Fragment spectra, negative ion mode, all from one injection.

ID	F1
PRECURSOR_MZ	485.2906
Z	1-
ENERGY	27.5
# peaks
108.0218/0.09[C6H4O2-•] 109.0298/0.03[C6H5O2-] 124.0166/0.15[C6H4O3-•] 137.0244/0.04[C7H5O3-] 150.0323/0.03
177.0554/0.03[C10H9O3-] 423.2138/0.03 437.2334/0.11[C27H33O5-] 440.2214/0.03 455.2437/0.49[C27H35O6-]
456.2469/0.03 470.2669/0.39[C28H38O6-•] 471.2715/0.03 485.2909/1.00[C29H41O6- precursor]
Assignment: Ion C29H41O6-, likely [M-H]- of C29H42O6; structure open. Estimated probability 0.99.

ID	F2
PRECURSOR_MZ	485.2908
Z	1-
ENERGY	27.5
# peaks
123.0089/0.05 123.0455/0.05[C7H7O2-] 124.0164/0.06 137.0243/0.06[C7H5O3-] 138.0322/0.08
151.0401/0.07[C8H7O3-] 165.0550/0.04 177.0553/0.03 191.0717/0.05[C11H11O3-] 237.1495/1.00[C14H21O3-]
247.1344/0.06[C15H19O3-] 452.2562/0.04 470.2670/0.17[C28H38O6-•] 485.2916/0.91[C29H41O6- precursor]
Assignment: Ion C29H41O6-, likely [M-H]- of C29H42O6; structure open. Estimated probability 0.95.

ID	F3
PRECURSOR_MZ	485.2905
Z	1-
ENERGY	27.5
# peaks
95.0139/0.04[C5H3O2-] 109.0293/0.03[C6H5O2-] 123.0088/0.29 124.0164/0.06[C6H4O3-•] 137.0242/0.15[C7H5O3-]
138.0318/0.03 151.0399/0.04[C8H7O3-] 165.0191/0.16[C8H5O4-] 237.1494/0.52[C14H21O3-] 453.2667/0.04
455.2424/0.03 457.2994/0.05 470.2612/0.06 485.2903/1.00[C29H41O6- precursor]
Assignment: Ion C29H41O6-, likely [M-H]- of C29H42O6; structure open. Estimated probability 0.99.
Structure candidates for C29H42O6 [M-H]-, most likely first: COC1=CC(=O)C(O)=C(CCCCCCCCCCCCCCCCc2cc(O)cc(O)c2)C1=O (in silico): 0.13 | something else: 0.87

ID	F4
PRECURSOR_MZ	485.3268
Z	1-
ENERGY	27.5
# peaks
123.0453/0.18[C7H7O2-] 137.0245/0.03 138.0324/0.05 151.0401/0.17[C8H7O3-] 152.0479/0.03
165.0557/0.16[C9H9O3-] 237.1494/0.34[C14H21O3-] 453.3012/0.04[C29H41O4-] 455.2797/0.08[C28H39O5-] 470.3033/0.89[C29H42O5-•]
471.3065/0.05 485.3294/1.00[C30H45O5- precursor]
Assignment: Ion C30H45O5-, likely [M-H]- of C30H46O5; structure open. Estimated probability 0.99.

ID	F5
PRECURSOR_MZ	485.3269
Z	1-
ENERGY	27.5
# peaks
108.0216/0.02 109.0296/0.14[C6H5O2-] 123.0088/0.03 124.0165/0.04 137.0244/0.17[C7H5O3-]
138.0324/0.04 151.0400/0.17[C8H7O3-] 237.1495/0.25[C14H21O3-] 453.2998/0.02 455.2794/0.04[C28H39O5-]
470.3033/0.64[C29H42O5-•] 471.3066/0.03 485.3295/1.00[C30H45O5- precursor]
Assignment: Ion C30H45O5-, likely [M-H]- of C30H46O5; structure open. Estimated probability 0.98.

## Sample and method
Source given for the study: Ardisia japonica
Mass spectrometer: Q Exactive
Study: Reference metabolome of Ardisia japonica, several tissues, redundant spectra removed
